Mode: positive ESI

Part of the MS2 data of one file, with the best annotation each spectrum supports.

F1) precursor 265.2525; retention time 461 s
(55.054,0.497) (C4H7+)
(67.054,0.346) (C5H7+)
(69.070,0.586) (C5H9+)
(81.070,0.393) (C6H9+)
(83.086,0.370) (C6H11+)
(95.085,0.384) (C7H11+)
(121.101,0.267) (C9H13+)
(135.117,0.217) (C10H15+)
(247.242,0.274) (C18H31+ (loss of H2O))
(265.253,1.000) (precursor)
Assignment: Composition C18H33O+; not identified further. Likely class: Fatty Acyls. Possibly formed in the source.

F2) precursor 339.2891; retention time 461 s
(265.253,0.469) (C18H33O+ (loss of C3H6O2))
(266.256,0.088)
(335.295,0.068)
(339.289,1.000) (precursor)
Assignment: Composition C21H39O3+; not identified further.
Chance of each structure for C21H38O3 [M+H]+: 0.11 Glycidyl oleate, CCCCCCCCC=CCCCCCCCC(=O)OCC1CO1; 0.89 not listed

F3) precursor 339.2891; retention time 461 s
(55.054,0.416) (C4H7+)
(57.034,0.206) (C3H5O+)
(57.070,0.157) (C4H9+)
(67.054,0.210) (C5H7+)
(69.070,0.403) (C5H9+)
(81.070,0.256) (C6H9+)
(83.086,0.240) (C6H11+)
(93.070,0.150) (C7H9+)
(95.086,0.237) (C7H11+)
(339.291,1.000) (precursor)
Assignment: Composition C21H39O3+; not identified further. Possibly formed in the source.

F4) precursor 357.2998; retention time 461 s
(55.054,0.521) (C4H7+)
(67.054,0.734) (C5H7+)
(69.070,0.667) (C5H9+)
(81.070,0.778) (C6H9+)
(93.070,0.693) (C7H9+)
(95.086,0.736) (C7H11+)
(107.086,0.560) (C8H11+)
(109.101,1.000) (C8H13+)
(121.101,0.583) (C9H13+)
(265.253,0.427) (C18H33O+ (loss of C3H8O3))
Assignment: Composition C21H41O4+; not identified further. Likely class: Glycerolipids.

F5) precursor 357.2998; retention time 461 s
(81.070,0.251) (C6H9+)
(95.086,0.367) (C7H11+)
(107.085,0.249) (C8H11+)
(109.101,0.671) (C8H13+)
(121.101,0.433) (C9H13+)
(135.117,0.380) (C10H15+)
(147.117,0.234) (C11H15+)
(247.242,0.646) (C18H31+)
(265.253,1.000) (C18H33O+ (loss of C3H8O3))
(339.283,0.478)
Assignment: Composition C21H41O4+; not identified further. Likely class: Glycerolipids.

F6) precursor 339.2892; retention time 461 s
(69.070,0.074) (C5H9+)
(81.070,0.050) (C6H9+)
(83.086,0.064) (C6H11+)
(95.086,0.062) (C7H11+)
(97.101,0.048) (C7H13+)
(265.253,0.057) (C18H33O+ (loss of C3H6O2))
(339.290,1.000) (precursor)
Assignment: Composition C21H39O3+; not identified further.

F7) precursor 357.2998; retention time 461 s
(81.070,0.297) (C6H9+)
(95.085,0.392) (C7H11+)
(107.086,0.268) (C8H11+)
(109.101,0.724) (C8H13+)
(121.101,0.476) (C9H13+)
(135.117,0.345) (C10H15+)
(137.096,0.254) (C9H13O+)
(247.242,0.548) (C18H31+)
(265.253,1.000) (C18H33O+ (loss of C3H8O3))
(339.284,0.484)
Assignment: Composition C21H41O4+; not identified further.

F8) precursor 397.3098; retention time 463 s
(81.070,0.542) (C6H9+)
(95.086,0.432) (C7H11+)
(107.086,0.559) (C8H11+)
(397.311,1.000) (precursor)
Assignment: Composition C27H41O2+; not identified further.
Chance of each structure for C27H40O2 [M+H]+: 0.07 CC(C)C(O)CCC(C)C1CCC2C3C=CC4=CC(=O)C=CC4(C)C3CCC12C; 0.05 C=C1C(=CC=C2CCCC3(C)C2CCC3C(C)CC#CC(C)(C)O)CCCC1O; 0.05 CC(C)CCCC(C)C1CCC2C3C4OC4C4=CC(=O)C=CC4(C)C3CCC12C; 0.83 not listed

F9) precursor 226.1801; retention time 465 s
(67.054,0.110) (C5H7+)
(81.070,0.279) (C6H9+)
(93.070,0.105) (C7H9+)
(95.085,0.248) (C7H11+)
(107.086,0.185) (C8H11+)
(163.148,0.147) (C12H19+ (loss of CH5NO2))
(173.133,0.385) (C13H17+ (loss of 2 H2O + NH3))
(191.143,0.175) (C13H19O+ (loss of H2O + NH3))
(209.154,0.274) (C13H21O2+ (loss of NH3))
(226.180,1.000) (precursor)
Assignment: Composition C13H24NO2+; not identified further.

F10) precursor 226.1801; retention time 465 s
(55.054,0.378) (C4H7+)
(67.054,0.581) (C5H7+)
(79.054,0.350) (C6H7+)
(81.070,1.000) (C6H9+)
(93.070,0.435) (C7H9+)
(95.085,0.771) (C7H11+)
(107.085,0.490) (C8H11+)
(131.085,0.332) (C10H11+ (loss of C3H13NO2))
(173.133,0.519) (C13H17+ (loss of 2 H2O + NH3))
(226.181,0.554) (precursor)
Assignment: Composition C13H24NO2+; not identified further.

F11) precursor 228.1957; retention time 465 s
(55.054,0.527) (C4H7+)
(67.054,0.564) (C5H7+)
(69.070,0.239) (C5H9+)
(81.070,0.574) (C6H9+)
(83.085,0.304) (C6H11+)
(95.085,1.000) (C7H11+)
(109.101,0.399) (C8H13+)
(175.148,0.326) (C13H19+ (loss of 2 H2O + NH3))
Assignment: Composition C13H26NO2+; not identified further.

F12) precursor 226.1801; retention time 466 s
(67.054,0.111) (C5H7+)
(81.070,0.277) (C6H9+)
(95.086,0.254) (C7H11+)
(107.086,0.174) (C8H11+)
(131.086,0.101) (C10H11+ (loss of C3H13NO2))
(163.148,0.139) (C12H19+ (loss of CH5NO2))
(173.133,0.391) (C13H17+ (loss of 2 H2O + NH3))
(191.143,0.181) (C13H19O+ (loss of H2O + NH3))
(209.154,0.305) (C13H21O2+ (loss of NH3))
(226.180,1.000) (precursor)
Assignment: Composition C13H24NO2+; not identified further.

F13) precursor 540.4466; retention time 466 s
(71.086,0.327) (C5H11+)
(85.101,0.192) (C6H13+)
(89.060,1.000)
(133.086,0.436)
(177.112,0.186)
(523.420,0.353) (C28H59O8+ (loss of NH3))
Assignment: Ion C28H62NO8+, likely [M+NH4]+ of C28H58O8; structure open.
Chance of each structure for C28H58O8 [M+NH4]+: 0.52 CCCCCCCCCCCCCCOCCOCCOCCOCCOCCOCCOCCO; 0.48 not listed

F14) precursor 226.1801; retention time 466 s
(55.054,0.392) (C4H7+)
(67.054,0.563) (C5H7+)
(79.054,0.379) (C6H7+)
(81.070,1.000) (C6H9+)
(93.070,0.447) (C7H9+)
(95.085,0.812) (C7H11+)
(107.086,0.482) (C8H11+)
(131.086,0.308) (C10H11+ (loss of C3H13NO2))
(173.132,0.515) (C13H17+ (loss of 2 H2O + NH3))
(226.180,0.653) (precursor)
Assignment: Composition C13H24NO2+; not identified further.

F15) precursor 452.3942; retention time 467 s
(57.070,0.504) (C4H9+)
(71.086,0.394) (C5H11+)
(85.101,0.198) (C6H13+)
(89.060,1.000)
(133.086,0.501)
(168.102,0.213) (C9H14NO2+)
(239.149,0.319) (C10H23O6+)
(435.368,0.648) (C24H51O6+ (loss of NH3))
Assignment: Composition C24H54NO6+; not identified further. Likely class: Organooxygen compounds.

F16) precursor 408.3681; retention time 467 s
(57.070,0.089) (C4H9+)
(81.019,0.176) (CH5O4+)
(89.060,0.310)
(133.086,0.110)
(195.123,0.161) (C8H19O5+)
(221.175,0.255) (C11H25O4+)
(250.178,0.358)
(266.173,0.126)
(391.342,1.000) (C22H47O5+ (loss of NH3))
Assignment: Ion C22H50NO5+, likely [M+NH4]+ of C22H46O5; structure open. Likely class: Organooxygen compounds.
Chance of each structure for C22H46O5 [M+NH4]+: 0.46 2-[2-[2-(2-tetradecoxyethoxy)ethoxy]ethoxy]ethanol, CCCCCCCCCCCCCCOCCOCCOCCOCCO; 0.54 not listed

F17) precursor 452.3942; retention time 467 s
(57.070,0.544) (C4H9+)
(71.086,0.435) (C5H11+)
(85.101,0.253) (C6H13+)
(89.060,1.000)
(133.086,0.463)
(168.102,0.263) (C9H14NO2+)
(239.149,0.338) (C10H23O6+)
(435.368,0.656) (C24H51O6+ (loss of NH3))
Assignment: Composition C24H54NO6+; not identified further.

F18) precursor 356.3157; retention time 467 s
(57.070,0.487) (C4H9+)
(71.086,0.292) (C5H11+)
(72.044,0.283) (C3H6NO+)
(81.070,0.193) (C6H9+)
(90.055,1.000) (C3H8NO2+)
(95.085,0.270) (C7H11+)
(356.316,0.500) (precursor)
Assignment: Composition C21H42NO3+; not identified further.

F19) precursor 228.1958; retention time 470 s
(67.054,0.151) (C5H7+)
(81.070,0.265) (C6H9+)
(83.086,0.273) (C6H11+)
(95.086,0.681) (C7H11+)
(97.101,0.236) (C7H13+)
(109.101,0.434) (C8H13+)
(175.148,0.642) (C13H19+ (loss of 2 H2O + NH3))
(193.159,0.502) (C13H21O+ (loss of H2O + NH3))
(211.170,0.316) (C13H23O2+ (loss of NH3))
(228.196,1.000) (precursor)
Assignment: Composition C13H26NO2+; not identified further.

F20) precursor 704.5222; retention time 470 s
(86.096,0.048) (C5H12N+)
(184.074,1.000) (C5H15NO4P+)
(704.523,0.761) (precursor)
Assignment: [M+H]+ of PC 30:1, C38H74NO8P.

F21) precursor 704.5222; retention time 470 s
(86.096,0.059) (C5H12N+)
(184.073,1.000) (C5H15NO4P+)
(704.522,0.732) (precursor)
Assignment: Ion C38H75NO8P+, likely [M+H]+ of C38H74NO8P; structure open.

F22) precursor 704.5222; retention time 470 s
(86.096,0.060) (C5H12N+)
(184.073,1.000) (C5H15NO4P+)
(704.522,0.767) (precursor)
Assignment: Ion C38H75NO8P+, likely [M+H]+ of C38H74NO8P; structure open. Likely class: Glycerophospholipids.

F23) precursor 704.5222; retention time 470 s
(86.096,0.058) (C5H12N+)
(184.073,1.000) (C5H15NO4P+)
(704.522,0.695) (precursor)
Assignment: Ion C38H75NO8P+, likely [M+H]+ of C38H74NO8P; structure open.

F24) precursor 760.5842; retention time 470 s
(86.096,0.075) (C5H12N+)
(184.073,1.000) (C5H15NO4P+)
(760.586,0.801) (precursor)
Assignment: Ion C42H83NO8P+, likely [M+H]+ of C42H82NO8P; structure open.

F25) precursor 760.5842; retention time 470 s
(86.096,0.081) (C5H12N+)
(184.073,1.000) (C5H15NO4P+)
(760.585,0.795) (precursor)
Assignment: Ion C42H83NO8P+, likely [M+H]+ of C42H82NO8P; structure open.

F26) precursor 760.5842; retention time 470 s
(86.096,0.085) (C5H12N+)
(184.074,1.000) (C5H15NO4P+)
(760.585,0.819) (precursor)
Assignment: Ion C42H83NO8P+, likely [M+H]+ of C42H82NO8P; structure open.

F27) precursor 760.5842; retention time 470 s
(86.096,0.080) (C5H12N+)
(125.000,0.044) (C2H6O4P+)
(184.074,1.000) (C5H15NO4P+)
(760.585,0.763) (precursor)
Assignment: Ion C42H83NO8P+, likely [M+H]+ of C42H82NO8P; structure open. Likely class: Glycerophospholipids.

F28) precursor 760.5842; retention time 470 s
(86.096,0.078) (C5H12N+)
(184.073,1.000) (C5H15NO4P+)
(760.585,0.780) (precursor)
Assignment: Ion C42H83NO8P+, likely [M+H]+ of C42H82NO8P; structure open.

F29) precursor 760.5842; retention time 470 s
(86.096,0.082) (C5H12N+)
(184.073,1.000) (C5H15NO4P+)
(760.585,0.791) (precursor)
Assignment: Ion C42H83NO8P+, likely [M+H]+ of C42H82NO8P; structure open.

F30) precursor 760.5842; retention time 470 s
(86.096,0.079) (C5H12N+)
(184.073,1.000) (C5H15NO4P+)
(760.585,0.850) (precursor)
Assignment: Ion C42H83NO8P+, likely [M+H]+ of C42H82NO8P; structure open.

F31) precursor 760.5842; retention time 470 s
(86.096,0.078) (C5H12N+)
(184.074,1.000) (C5H15NO4P+)
(760.585,0.844) (precursor)
Assignment: Ion C42H83NO8P+, likely [M+H]+ of C42H82NO8P; structure open.

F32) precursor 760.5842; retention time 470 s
(86.096,0.086) (C5H12N+)
(125.000,0.041) (C2H6O4P+)
(184.073,1.000) (C5H15NO4P+)
(760.585,0.818) (precursor)
Assignment: Ion C42H83NO8P+, likely [M+H]+ of C42H82NO8P; structure open.

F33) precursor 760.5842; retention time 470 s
(86.096,0.077) (C5H12N+)
(125.000,0.040) (C2H6O4P+)
(184.073,1.000) (C5H15NO4P+)
(760.585,0.840) (precursor)
Assignment: Ion C42H83NO8P+, likely [M+H]+ of C42H82NO8P; structure open.

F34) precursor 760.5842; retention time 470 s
(86.096,0.088) (C5H12N+)
(184.073,1.000) (C5H15NO4P+)
(760.585,0.648) (precursor)
Assignment: Ion C42H83NO8P+, likely [M+H]+ of C42H82NO8P; structure open. Likely class: Glycerophospholipids.

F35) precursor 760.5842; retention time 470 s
(86.096,0.079) (C5H12N+)
(184.074,1.000) (C5H15NO4P+)
(760.585,0.813) (precursor)
Assignment: Ion C42H83NO8P+, likely [M+H]+ of C42H82NO8P; structure open.

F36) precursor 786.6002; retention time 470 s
(86.096,0.075) (C5H12N+)
(125.000,0.043) (C2H6O4P+)
(184.074,1.000) (C5H15NO4P+)
(786.602,0.826) (precursor)
Assignment: Lipid: PC 36:2 (C44H84NO8P, [M+H]+).

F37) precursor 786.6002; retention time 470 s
(86.096,0.075) (C5H12N+)
(184.073,1.000) (C5H15NO4P+)
(786.601,0.797) (precursor)
Assignment: Composition C44H85NO8P+; not identified further.

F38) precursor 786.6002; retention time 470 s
(86.096,0.086) (C5H12N+)
(184.073,1.000) (C5H15NO4P+)
(786.601,0.817) (precursor)
Assignment: Composition C44H85NO8P+; not identified further. Likely class: Glycerophospholipids.
